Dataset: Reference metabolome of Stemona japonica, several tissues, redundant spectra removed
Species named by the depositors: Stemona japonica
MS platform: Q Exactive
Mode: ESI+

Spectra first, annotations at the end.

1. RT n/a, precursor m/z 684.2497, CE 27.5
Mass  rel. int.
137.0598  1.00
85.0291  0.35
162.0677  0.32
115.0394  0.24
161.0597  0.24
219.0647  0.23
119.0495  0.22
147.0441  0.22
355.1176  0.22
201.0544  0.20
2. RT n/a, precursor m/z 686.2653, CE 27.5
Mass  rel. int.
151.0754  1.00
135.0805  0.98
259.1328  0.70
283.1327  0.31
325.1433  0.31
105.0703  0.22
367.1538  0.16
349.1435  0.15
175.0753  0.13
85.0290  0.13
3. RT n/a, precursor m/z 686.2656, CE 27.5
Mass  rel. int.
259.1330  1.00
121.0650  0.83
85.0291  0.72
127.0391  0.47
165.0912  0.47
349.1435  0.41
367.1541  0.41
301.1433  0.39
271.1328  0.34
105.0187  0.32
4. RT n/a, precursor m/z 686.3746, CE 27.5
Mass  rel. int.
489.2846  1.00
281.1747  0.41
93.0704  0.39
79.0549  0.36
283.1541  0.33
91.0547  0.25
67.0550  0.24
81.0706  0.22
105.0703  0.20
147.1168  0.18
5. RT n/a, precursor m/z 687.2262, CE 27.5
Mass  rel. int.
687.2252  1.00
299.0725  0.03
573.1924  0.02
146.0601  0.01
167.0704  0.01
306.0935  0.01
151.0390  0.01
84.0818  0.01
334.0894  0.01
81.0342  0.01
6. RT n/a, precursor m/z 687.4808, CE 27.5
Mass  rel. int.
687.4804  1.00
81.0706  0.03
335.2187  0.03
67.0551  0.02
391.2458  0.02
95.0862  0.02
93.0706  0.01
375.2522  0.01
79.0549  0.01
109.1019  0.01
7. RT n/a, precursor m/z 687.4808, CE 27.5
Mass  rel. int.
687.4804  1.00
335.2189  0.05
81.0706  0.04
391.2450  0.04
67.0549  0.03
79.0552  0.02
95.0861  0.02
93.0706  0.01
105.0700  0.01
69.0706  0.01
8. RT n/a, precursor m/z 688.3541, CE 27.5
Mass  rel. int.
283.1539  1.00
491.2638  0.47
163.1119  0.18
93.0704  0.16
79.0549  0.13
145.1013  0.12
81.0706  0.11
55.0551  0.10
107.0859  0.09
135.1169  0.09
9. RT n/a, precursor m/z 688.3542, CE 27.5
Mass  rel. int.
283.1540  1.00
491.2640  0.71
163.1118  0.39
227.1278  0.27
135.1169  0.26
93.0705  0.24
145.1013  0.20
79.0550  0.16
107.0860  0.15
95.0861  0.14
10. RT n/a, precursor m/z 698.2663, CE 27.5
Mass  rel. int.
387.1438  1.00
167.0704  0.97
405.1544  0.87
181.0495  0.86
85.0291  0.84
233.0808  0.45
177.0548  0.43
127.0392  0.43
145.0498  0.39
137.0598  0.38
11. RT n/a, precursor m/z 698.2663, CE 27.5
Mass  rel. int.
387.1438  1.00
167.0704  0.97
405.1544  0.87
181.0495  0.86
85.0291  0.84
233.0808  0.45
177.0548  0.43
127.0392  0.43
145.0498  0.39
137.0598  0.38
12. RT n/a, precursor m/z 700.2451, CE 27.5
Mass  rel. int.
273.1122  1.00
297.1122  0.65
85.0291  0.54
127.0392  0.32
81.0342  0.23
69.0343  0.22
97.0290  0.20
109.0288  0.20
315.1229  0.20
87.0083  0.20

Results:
1 (684.2497): C31H42NO16+; most likely C31H38O16 as [M+NH4]+. No structure assigned.
Peaks:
  355.1176 C20H19O6+
  219.0647 C12H11O4+
  201.0544 C12H9O3+
  162.0677 C10H10O2+•
  161.0597 C10H9O2+
  147.0441 C9H7O2+
  137.0598 C8H9O2+
  119.0495 C8H7O+
  115.0394 C5H7O3+
  85.0291 C4H5O2+
2 (686.2653): Tentative composition C31H44NO16+.
Peaks:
  367.1538 C22H23O5+
  349.1435 C22H21O4+
  325.1433 C20H21O4+
  283.1327 C18H19O3+
  259.1328 C16H19O3+
  175.0753 C11H11O2+
  151.0754 C9H11O2+
  135.0805 C9H11O+
  105.0703 C8H9+
  85.0290 C4H5O2+
3 (686.2656): C31H44NO16+; most likely C31H40O16 as [M+NH4]+. No structure assigned.
Peaks:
  367.1541 C22H23O5+
  349.1435 C22H21O4+
  301.1433 C18H21O4+
  271.1328 C17H19O3+
  259.1330 C16H19O3+
  165.0912 C10H13O2+
  127.0391 C6H7O3+
  121.0650 C8H9O+
  105.0187 C3H5O4+
  85.0291 C4H5O2+
4 (686.3746): C34H56NO13+; most likely C34H52O13 as [M+NH4]+. No structure assigned.
Peaks:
  489.2846 C28H41O7+
  283.1541 C15H23O5+
  281.1747 C16H25O4+
  147.1168 C11H15+
  105.0703 C8H9+
  93.0704 C7H9+
  91.0547 C7H7+
  81.0706 C6H9+
  79.0549 C6H7+
  67.0550 C5H7+
5 (687.2262): Unknown.
6 (687.4808): C39H68NaO8+; most likely C39H68O8 as [M+Na]+. No structure assigned.
Peaks:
  687.4804 precursor
  391.2458 C21H36NaO5+
  375.2522 C23H35O4+
  335.2187 C18H32NaO4+
  109.1019 C8H13+
  95.0862 C7H11+
  93.0706 C7H9+
  81.0706 C6H9+
  79.0549 C6H7+
  67.0551 C5H7+
7 (687.4808): C39H68NaO8+; most likely C39H68O8 as [M+Na]+. No structure assigned.
Peaks:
  687.4804 precursor
  391.2450 C21H36NaO5+
  335.2189 C18H32NaO4+
  105.0700 C8H9+
  95.0861 C7H11+
  93.0706 C7H9+
  81.0706 C6H9+
  79.0552 C6H7+
  69.0706 C5H9+
  67.0549 C5H7+
8 (688.3541): C33H54NO14+; most likely C33H50O14 as [M+NH4]+. No structure assigned.
Peaks:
  491.2638 C27H39O8+
  283.1539 C15H23O5+
  163.1119 C11H15O+
  145.1013 C11H13+
  135.1169 C10H15+
  107.0859 C8H11+
  93.0704 C7H9+
  81.0706 C6H9+
  79.0549 C6H7+
  55.0551 C4H7+
9 (688.3542): C33H54NO14+; most likely C33H50O14 as [M+NH4]+. No structure assigned.
Peaks:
  491.2640 C27H39O8+
  283.1540 C15H23O5+
  227.1278 C12H19O4+
  163.1118 C11H15O+
  145.1013 C11H13+
  135.1169 C10H15+
  107.0860 C8H11+
  95.0861 C7H11+
  93.0705 C7H9+
  79.0550 C6H7+
10 (698.2663): C32H44NO16+; most likely C32H40O16 as [M+NH4]+. No structure assigned.
Peaks:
  405.1544 C21H25O8+
  387.1438 C21H23O7+
  233.0808 C13H13O4+
  181.0495 C9H9O4+
  177.0548 C10H9O3+
  167.0704 C9H11O3+
  145.0498 C6H9O4+
  137.0598 C8H9O2+
  127.0392 C6H7O3+
  85.0291 C4H5O2+
11 (698.2663): C32H44NO16+; most likely C32H40O16 as [M+NH4]+. No structure assigned.
Peaks:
  405.1544 C21H25O8+
  387.1438 C21H23O7+
  233.0808 C13H13O4+
  181.0495 C9H9O4+
  177.0548 C10H9O3+
  167.0704 C9H11O3+
  145.0498 C6H9O4+
  137.0598 C8H9O2+
  127.0392 C6H7O3+
  85.0291 C4H5O2+
12 (700.2451): C31H42NO17+; most likely C31H38O17 as [M+NH4]+. No structure assigned.
Peaks:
  315.1229 C18H19O5+
  297.1122 C18H17O4+
  273.1122 C16H17O4+
  127.0392 C6H7O3+
  109.0288 C6H5O2+
  97.0290 C5H5O2+
  87.0083 C3H3O3+
  85.0291 C4H5O2+
  81.0342 C5H5O+
  69.0343 C4H5O+
